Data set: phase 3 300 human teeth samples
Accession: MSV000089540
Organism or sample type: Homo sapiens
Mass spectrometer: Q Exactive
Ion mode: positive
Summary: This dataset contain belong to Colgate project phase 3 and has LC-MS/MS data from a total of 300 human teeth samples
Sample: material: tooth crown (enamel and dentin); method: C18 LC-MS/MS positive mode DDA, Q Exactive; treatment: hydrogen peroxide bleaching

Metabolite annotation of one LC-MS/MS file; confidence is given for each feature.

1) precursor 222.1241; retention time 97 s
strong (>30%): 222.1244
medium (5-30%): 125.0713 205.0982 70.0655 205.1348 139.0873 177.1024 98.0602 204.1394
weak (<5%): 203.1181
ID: C11H16N3O2+; most likely C11H15N3O2 as [M+H]+. No structure assigned.
Peaks: 70.0655 C4H8N+ (C7H8N2O2 lost) | 98.0602 C5H8NO+ (C6H8N2O lost) | 125.0713 C6H9N2O+ (C5H7NO lost) | 139.0873 C7H11N2O+ (C4H5NO lost) | 177.1024 C10H13N2O+ (CH3NO lost) | 205.0982 C11H13N2O2+ (NH3 lost) | 222.1244 C11H16N3O2+ (precursor)

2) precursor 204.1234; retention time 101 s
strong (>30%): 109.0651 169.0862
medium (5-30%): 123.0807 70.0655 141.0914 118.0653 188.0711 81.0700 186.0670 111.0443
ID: C9H18NO4+; most likely C9H14O4 as [M+NH4]+. No structure assigned.
Peaks: 81.0700 C6H9+ (C3H9NO4 lost) | 109.0651 C7H9O+ (C2H9NO3 lost) | 111.0443 C6H7O2+ (C3H11NO2 lost) | 123.0807 C8H11O+ (CH7NO3 lost) | 141.0914 C8H13O2+ (CH5NO2 lost) | 169.0862 C9H13O3+ (H2O + NH3 lost)
Candidates for C9H14O4 [M+NH4]+, with the chance of each: 3-(2,2-dimethyl-5-oxooxolan-3-yl)propanoic acid, CC1(C)OC(=O)CC1CCC(=O)O 0.06 | 3-hydroxy-5,5-dimethyl-3-(2-oxopropyl)oxolan-2-one, CC(=O)CC1(O)CC(C)(C)OC1=O 0.04 | not listed 0.90

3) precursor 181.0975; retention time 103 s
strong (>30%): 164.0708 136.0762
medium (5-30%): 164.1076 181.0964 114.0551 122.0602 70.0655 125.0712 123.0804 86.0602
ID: Composition C9H13N2O2+; not identified further.
Peaks: 70.0655 C4H8N+ (C5H5NO2 lost) | 86.0602 C4H8NO+ (C5H5NO lost) | 114.0551 C5H8NO2+ (C4H5N lost) | 122.0602 C7H8NO+ (C2H5NO lost) | 123.0804 C8H11O+ (CH2N2O lost) | 125.0712 C6H9N2O+ (C3H4O lost) | 136.0762 C8H10NO+ (CH3NO lost) | 164.0708 C9H10NO2+ (NH3 lost) | 181.0964 C9H13N2O2+ (precursor)

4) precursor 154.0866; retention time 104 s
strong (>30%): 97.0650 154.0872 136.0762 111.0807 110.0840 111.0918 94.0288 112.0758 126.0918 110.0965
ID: Composition C8H12NO2+; not identified further.
Peaks: 94.0288 C5H4NO+ (C3H8O lost) | 97.0650 C6H9O+ (C2H3NO lost) | 110.0965 C7H12N+ (CO2 lost) | 111.0807 C7H11O+ (HNCO lost) | 112.0758 C6H10NO+ (C2H2O lost) | 126.0918 C7H12NO+ (CO lost) | 136.0762 C8H10NO+ (H2O lost) | 154.0872 C8H12NO2+ (precursor)

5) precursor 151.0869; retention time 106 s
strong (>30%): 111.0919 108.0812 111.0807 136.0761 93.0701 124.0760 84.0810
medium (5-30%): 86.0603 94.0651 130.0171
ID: Composition C8H11N2O+; not identified further.
Peaks: 84.0810 C5H10N+ (C3HNO lost) | 86.0603 C4H8NO+ (C4H3N lost) | 93.0701 C7H9+ (CH2N2O lost) | 94.0651 C6H8N+ (C2H3NO lost) | 108.0812 C7H10N+ (HNCO lost) | 111.0807 C7H11O+ (CN2 lost) | 124.0760 C7H10NO+ (HCN lost)
Candidates for C8H12N2O2 [M+H-H2O]+, with the chance of each: Hexamethylene diisocyanate, O=C=NCCCCCCN=C=O 0.13 | not listed 0.87

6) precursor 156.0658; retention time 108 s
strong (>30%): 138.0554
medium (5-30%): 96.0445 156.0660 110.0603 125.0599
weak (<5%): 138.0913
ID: C7H10NO3+; most likely C7H9NO3 as [M+H]+. No structure assigned.
Peaks: 96.0445 C5H6NO+ (C2H4O2 lost) | 110.0603 C6H8NO+ (CH2O2 lost) | 138.0554 C7H8NO2+ (H2O lost) | 156.0660 C7H10NO3+ (precursor)
Candidates for C7H9NO3 [M+H]+, with the chance of each: 3-(5-oxo-1,2-dihydropyrrol-4-yl)propanoic acid, O=C(O)CCC1=CCNC1=O 0.21 | 3-(5-methyl-1,3-oxazol-4-yl)propanoic acid, Cc1ocnc1CCC(=O)O 0.05 | not listed 0.74

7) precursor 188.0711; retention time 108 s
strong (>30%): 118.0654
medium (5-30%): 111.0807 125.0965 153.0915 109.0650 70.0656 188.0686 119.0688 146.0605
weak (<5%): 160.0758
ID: Composition C11H10NO2+; not identified further.
Peaks: 118.0654 C8H8N+ (C3H2O2 lost) | 146.0605 C9H8NO+ (C2H2O lost) | 160.0758 C10H10NO+ (CO lost)

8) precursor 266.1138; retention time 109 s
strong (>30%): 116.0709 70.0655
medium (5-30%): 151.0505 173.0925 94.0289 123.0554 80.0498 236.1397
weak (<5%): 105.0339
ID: C12H16N3O4+; most likely C12H15N3O4 as [M+H]+. No structure assigned. Likely class: Carboxylic acids and derivatives.
Peaks: 70.0655 C4H8N+ (C8H8N2O4 lost) | 80.0498 C5H6N+ (C7H10N2O4 lost) | 94.0289 C5H4NO+ (C7H12N2O3 lost) | 105.0339 C7H5O+ (C5H11N3O3 lost) | 116.0709 C5H10NO2+ (C7H6N2O2 lost) | 123.0554 C6H7N2O+ (C6H9NO3 lost) | 151.0505 C7H7N2O2+ (C5H9NO2 lost) | 173.0925 C7H13N2O3+ (C5H3NO lost)
Candidates for C12H15N3O4 [M+H]+, with the chance of each: O=C(NCC(=O)N1CCCC1C(=O)O)c1ccc[nH]1 (in silico) 0.21 | not listed 0.79

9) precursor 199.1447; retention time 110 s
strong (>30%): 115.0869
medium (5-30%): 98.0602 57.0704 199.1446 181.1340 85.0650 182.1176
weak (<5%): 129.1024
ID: Composition C10H19N2O2+; not identified further.
Peaks: 57.0704 C4H9+ (C6H10N2O2 lost) | 85.0650 C5H9O+ (C5H10N2O lost) | 98.0602 C5H8NO+ (C5H11NO lost) | 115.0869 C5H11N2O+ (C5H8O lost) | 129.1024 C6H13N2O+ (C4H6O lost) | 181.1340 C10H17N2O+ (H2O lost) | 182.1176 C10H16NO2+ (NH3 lost) | 199.1446 C10H19N2O2+ (precursor)

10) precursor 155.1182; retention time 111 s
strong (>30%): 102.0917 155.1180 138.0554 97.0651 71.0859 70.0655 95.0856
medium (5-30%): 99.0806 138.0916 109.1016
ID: Composition C8H15N2O+; not identified further.
Peaks: 70.0655 C4H8N+ (C4H7NO lost) | 71.0859 C5H11+ (C3H4N2O lost) | 95.0856 C7H11+ (CH4N2O lost) | 97.0651 C6H9O+ (C2H6N2 lost) | 99.0806 C6H11O+ (C2H4N2 lost) | 102.0917 C5H12NO+ (C3H3N lost) | 138.0916 C8H12NO+ (NH3 lost) | 155.1180 C8H15N2O+ (precursor)

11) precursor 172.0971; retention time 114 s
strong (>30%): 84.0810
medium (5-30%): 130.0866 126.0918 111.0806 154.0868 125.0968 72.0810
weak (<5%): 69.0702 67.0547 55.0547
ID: C8H14NO3+; most likely C8H13NO3 as [M+H]+. No structure assigned.
Peaks: 55.0547 C4H7+ (C4H7NO3 lost) | 67.0547 C5H7+ (C3H7NO3 lost) | 69.0702 C5H9+ (C3H5NO3 lost) | 72.0810 C4H10N+ (C4H4O3 lost) | 84.0810 C5H10N+ (C3H4O3 lost) | 111.0806 C7H11O+ (CH3NO2 lost) | 126.0918 C7H12NO+ (CH2O2 lost) | 130.0866 C6H12NO2+ (C2H2O lost) | 154.0868 C8H12NO2+ (H2O lost)

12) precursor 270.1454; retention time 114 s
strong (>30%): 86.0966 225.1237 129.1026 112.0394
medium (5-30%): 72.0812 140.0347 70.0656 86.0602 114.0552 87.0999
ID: Ion formula probably C12H20N3O4+.
Peaks: 70.0656 C4H8N+ | 72.0812 C4H10N+ (C8H10N2O4 lost) | 86.0602 C4H8NO+ (C8H12N2O3 lost) | 86.0966 C5H12N+ (C7H8N2O4 lost) | 112.0394 C5H6NO2+ (C7H14N2O2 lost) | 114.0552 C5H8NO2+ (C7H12N2O2 lost) | 129.1026 C6H13N2O+ (C6H7NO3 lost) | 140.0347 C6H6NO3+ (C6H14N2O lost) | 225.1237 C11H17N2O3+ (CH3NO lost)

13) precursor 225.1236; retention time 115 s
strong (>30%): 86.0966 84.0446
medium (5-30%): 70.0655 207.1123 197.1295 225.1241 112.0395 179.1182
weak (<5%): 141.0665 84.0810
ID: Composition C11H17N2O3+; not identified further.
Peaks: 70.0655 C4H8N+ (C7H9NO3 lost) | 84.0446 C4H6NO+ (C7H11NO2 lost) | 84.0810 C5H10N+ (C6H7NO3 lost) | 86.0966 C5H12N+ (C6H5NO3 lost) | 112.0395 C5H6NO2+ (C6H11NO lost) | 141.0665 C6H9N2O2+ (C5H8O lost) | 179.1182 C10H15N2O+ (CH2O2 lost) | 197.1295 C10H17N2O2+ (CO lost) | 207.1123 C11H15N2O2+ (H2O lost) | 225.1241 C11H17N2O3+ (precursor)

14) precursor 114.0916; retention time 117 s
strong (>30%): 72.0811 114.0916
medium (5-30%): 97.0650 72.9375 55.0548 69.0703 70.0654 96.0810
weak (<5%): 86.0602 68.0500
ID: Composition C6H12NO+; not identified further.
Peaks: 55.0548 C4H7+ (C2H5NO lost) | 68.0500 C4H6N+ (C2H6O lost) | 69.0703 C5H9+ (CH3NO lost) | 70.0654 C4H8N+ (C2H4O lost) | 72.0811 C4H10N+ (C2H2O lost) | 86.0602 C4H8NO+ (C2H4 lost) | 96.0810 C6H10N+ (H2O lost) | 97.0650 C6H9O+ (NH3 lost) | 114.0916 C6H12NO+ (precursor)

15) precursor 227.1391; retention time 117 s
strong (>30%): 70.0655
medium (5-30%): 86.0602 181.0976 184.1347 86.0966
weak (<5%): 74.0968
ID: C11H19N2O3+; most likely C11H18N2O3 as [M+H]+. No structure assigned. Likely class: Carboxylic acids and derivatives.
Peaks: 70.0655 C4H8N+ (C7H11NO3 lost) | 74.0968 C4H12N+ (C7H7NO3 lost) | 86.0602 C4H8NO+ (C7H11NO2 lost) | 86.0966 C5H12N+ (C6H7NO3 lost) | 181.0976 C9H13N2O2+ (C2H6O lost)

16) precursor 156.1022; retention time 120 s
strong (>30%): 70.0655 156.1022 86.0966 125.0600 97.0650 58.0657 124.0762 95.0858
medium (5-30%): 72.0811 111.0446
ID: Composition C8H14NO2+; not identified further.
Peaks: 58.0657 C3H8N+ (C5H6O2 lost) | 70.0655 C4H8N+ (C4H6O2 lost) | 72.0811 C4H10N+ (C4H4O2 lost) | 86.0966 C5H12N+ (C3H2O2 lost) | 95.0858 C7H11+ (CH3NO2 lost) | 97.0650 C6H9O+ (C2H5NO lost) | 111.0446 C6H7O2+ (C2H7N lost) | 124.0762 C7H10NO+ (CH4O lost) | 125.0600 C7H9O2+ (CH5N lost) | 156.1022 C8H14NO2+ (precursor)

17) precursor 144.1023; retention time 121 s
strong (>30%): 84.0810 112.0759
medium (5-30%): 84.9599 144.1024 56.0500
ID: Composition C7H14NO2+; not identified further.
Peaks: 56.0500 C3H6N+ (C4H8O2 lost) | 84.0810 C5H10N+ (C2H4O2 lost) | 112.0759 C6H10NO+ (CH4O lost) | 144.1024 C7H14NO2+ (precursor)

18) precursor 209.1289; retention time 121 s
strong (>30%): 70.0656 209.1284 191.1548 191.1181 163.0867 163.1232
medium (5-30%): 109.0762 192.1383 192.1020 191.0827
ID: Composition C11H17N2O2+; not identified further.
Peaks: 70.0656 C4H8N+ (C7H9NO2 lost) | 109.0762 C6H9N2+ (C5H8O2 lost) | 163.0867 C9H11N2O+ (C2H6O lost) | 163.1232 C10H15N2+ (CH2O2 lost) | 191.1181 C11H15N2O+ (H2O lost) | 192.1020 C11H14NO2+ (NH3 lost) | 209.1284 C11H17N2O2+ (precursor)

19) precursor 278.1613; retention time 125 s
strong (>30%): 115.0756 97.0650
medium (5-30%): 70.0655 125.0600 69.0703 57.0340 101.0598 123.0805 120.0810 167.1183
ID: Composition C12H24NO6+; not identified further.
Peaks: 57.0340 C3H5O+ | 69.0703 C5H9+ | 97.0650 C6H9O+ (C6H15NO5 lost) | 101.0598 C5H9O2+ (C7H15NO4 lost) | 115.0756 C6H11O2+ (C6H13NO4 lost) | 123.0805 C8H11O+ (C4H13NO5 lost) | 125.0600 C7H9O2+ (C5H15NO4 lost)

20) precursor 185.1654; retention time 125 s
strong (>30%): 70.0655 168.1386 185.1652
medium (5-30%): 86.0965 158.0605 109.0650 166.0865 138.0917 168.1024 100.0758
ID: Composition C10H21N2O+; not identified further.
Peaks: 70.0655 C4H8N+ (C6H13NO lost) | 86.0965 C5H12N+ (C5H9NO lost) | 100.0758 C5H10NO+ (C5H11N lost) | 168.1386 C10H18NO+ (NH3 lost) | 185.1652 C10H21N2O+ (precursor)

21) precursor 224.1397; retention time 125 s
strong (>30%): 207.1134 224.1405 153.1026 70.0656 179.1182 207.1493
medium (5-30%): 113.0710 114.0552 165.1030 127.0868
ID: C11H18N3O2+; most likely C11H17N3O2 as [M+H]+. No structure assigned.
Peaks: 70.0656 C4H8N+ (C7H10N2O2 lost) | 113.0710 C5H9N2O+ (C6H9NO lost) | 114.0552 C5H8NO2+ (C6H10N2 lost) | 127.0868 C6H11N2O+ (C5H7NO lost) | 153.1026 C8H13N2O+ (C3H5NO lost) | 165.1030 C9H13N2O+ (C2H5NO lost) | 179.1182 C10H15N2O+ (CH3NO lost) | 207.1134 C11H15N2O2+ (NH3 lost) | 224.1405 C11H18N3O2+ (precursor)

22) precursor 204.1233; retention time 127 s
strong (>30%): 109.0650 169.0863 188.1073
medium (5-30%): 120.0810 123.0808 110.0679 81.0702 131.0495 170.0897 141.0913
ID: Composition C9H18NO4+; not identified further.
Peaks: 81.0702 C6H9+ (C3H9NO4 lost) | 109.0650 C7H9O+ (C2H9NO3 lost) | 123.0808 C8H11O+ (CH7NO3 lost) | 141.0913 C8H13O2+ (CH5NO2 lost) | 169.0863 C9H13O3+ (H2O + NH3 lost)

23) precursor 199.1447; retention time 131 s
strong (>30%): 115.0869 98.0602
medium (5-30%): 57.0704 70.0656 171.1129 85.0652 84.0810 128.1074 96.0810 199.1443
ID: Composition C10H19N2O2+; not identified further.
Peaks: 57.0704 C4H9+ (C6H10N2O2 lost) | 70.0656 C4H8N+ (C6H11NO2 lost) | 84.0810 C5H10N+ (C5H9NO2 lost) | 85.0652 C5H9O+ (C5H10N2O lost) | 96.0810 C6H10N+ (C4H9NO2 lost) | 98.0602 C5H8NO+ (C5H11NO lost) | 115.0869 C5H11N2O+ (C5H8O lost) | 128.1074 C7H14NO+ (C3H5NO lost) | 171.1129 C8H15N2O2+ (C2H4 lost) | 199.1443 C10H19N2O2+ (precursor)

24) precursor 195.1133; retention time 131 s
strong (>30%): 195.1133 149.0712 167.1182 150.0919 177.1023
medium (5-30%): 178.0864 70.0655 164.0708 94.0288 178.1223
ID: Composition C10H15N2O2+; not identified further.
Peaks: 70.0655 C4H8N+ (C6H7NO2 lost) | 94.0288 C5H4NO+ (C5H11NO lost) | 149.0712 C8H9N2O+ (C2H6O lost) | 150.0919 C9H12NO+ (CH3NO lost) | 164.0708 C9H10NO2+ (CH5N lost) | 167.1182 C9H15N2O+ (CO lost) | 177.1023 C10H13N2O+ (H2O lost) | 178.0864 C10H12NO2+ (NH3 lost) | 195.1133 C10H15N2O2+ (precursor)

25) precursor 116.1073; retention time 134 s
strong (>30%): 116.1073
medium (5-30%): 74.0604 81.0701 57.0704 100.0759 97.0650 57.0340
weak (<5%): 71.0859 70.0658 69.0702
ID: Composition C6H14NO+; not identified further.
Peaks: 57.0340 C3H5O+ (C3H9N lost) | 57.0704 C4H9+ (C2H5NO lost) | 69.0702 C5H9+ (CH5NO lost) | 70.0658 C4H8N+ (C2H6O lost) | 71.0859 C5H11+ (CH3NO lost) | 74.0604 C3H8NO+ (C3H6 lost) | 81.0701 C6H9+ (H2O + NH3 lost) | 100.0759 C5H10NO+ (CH4 lost) | 116.1073 C6H14NO+ (precursor)

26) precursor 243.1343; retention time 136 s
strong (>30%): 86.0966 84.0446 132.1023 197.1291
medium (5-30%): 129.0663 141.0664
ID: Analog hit: Pyroglutamylvaline | CC(C)C(NC(=O)C1CCC(=O)N1)C(=O)O | [M+H]+ | delta +14.0157 | +CH2. So [M+H]+ of C11H18N2O4. Likely change: one more CH2 (methylated form or homolog). The scaffold is a hypothesis.
Peaks: 84.0446 C4H6NO+ (C7H13NO3 lost) | 86.0966 C5H12N+ (C6H7NO4 lost) | 129.0663 C5H9N2O2+ (C6H10O2 lost) | 132.1023 C6H14NO2+ (C5H5NO2 lost) | 197.1291 C10H17N2O2+ (CH2O2 lost)

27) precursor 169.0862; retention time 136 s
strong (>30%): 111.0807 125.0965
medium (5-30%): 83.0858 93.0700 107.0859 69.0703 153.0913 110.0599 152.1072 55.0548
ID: Composition C9H13O3+; not identified further.
Peaks: 55.0548 C4H7+ (C5H6O3 lost) | 69.0703 C5H9+ (C4H4O3 lost) | 83.0858 C6H11+ (C3H2O3 lost) | 93.0700 C7H9+ (C2H4O3 lost) | 107.0859 C8H11+ (CH2O3 lost) | 111.0807 C7H11O+ (C2H2O2 lost) | 125.0965 C8H13O+ (CO2 lost)

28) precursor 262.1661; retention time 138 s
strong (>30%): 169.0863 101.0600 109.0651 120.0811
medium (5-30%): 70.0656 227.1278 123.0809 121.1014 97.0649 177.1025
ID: Composition C12H24NO5+; not identified further.
Peaks: 97.0649 C6H9O+ (C6H15NO4 lost) | 101.0600 C5H9O2+ (C7H15NO3 lost) | 109.0651 C7H9O+ (C5H15NO4 lost) | 121.1014 C9H13+ (C3H11NO5 lost) | 123.0809 C8H11O+ (C4H13NO4 lost) | 169.0863 C9H13O3+ (C3H11NO2 lost) | 227.1278 C12H19O4+ (H2O + NH3 lost)

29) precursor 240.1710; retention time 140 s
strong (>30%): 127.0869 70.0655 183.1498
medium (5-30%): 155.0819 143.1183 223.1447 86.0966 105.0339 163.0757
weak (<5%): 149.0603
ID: Composition C12H22N3O2+; not identified further. Likely class: Carboxylic acids and derivatives.
Peaks: 70.0655 C4H8N+ (C8H14N2O2 lost) | 86.0966 C5H12N+ (C7H10N2O2 lost) | 105.0339 C7H5O+ (C5H17N3O lost) | 127.0869 C6H11N2O+ (C6H11NO lost) | 143.1183 C7H15N2O+ (C5H7NO lost) | 155.0819 C7H11N2O2+ (C5H11N lost) | 183.1498 C10H19N2O+ (C2H3NO lost) | 223.1447 C12H19N2O2+ (NH3 lost)

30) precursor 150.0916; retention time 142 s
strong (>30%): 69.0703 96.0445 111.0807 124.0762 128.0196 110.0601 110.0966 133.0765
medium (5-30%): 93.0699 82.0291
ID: Composition C9H12NO+; not identified further.
Peaks: 69.0703 C5H9+ (C4H3NO lost) | 82.0291 C4H4NO+ (C5H8 lost) | 93.0699 C7H9+ (C2H3NO lost) | 96.0445 C5H6NO+ (C4H6 lost) | 110.0601 C6H8NO+ (C3H4 lost) | 111.0807 C7H11O+ (C2HN lost) | 124.0762 C7H10NO+ (C2H2 lost)
